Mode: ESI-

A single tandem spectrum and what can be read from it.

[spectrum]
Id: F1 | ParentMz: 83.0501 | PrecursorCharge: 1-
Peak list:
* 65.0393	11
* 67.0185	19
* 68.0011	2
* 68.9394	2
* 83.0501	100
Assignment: The ion is C5H7O-. Confidence 0.95.
Annotated peaks: m/z 83.0501 precursor | m/z 67.0185 C4H3O- loss of CH4 | m/z 65.0393 C5H5- loss of H2O
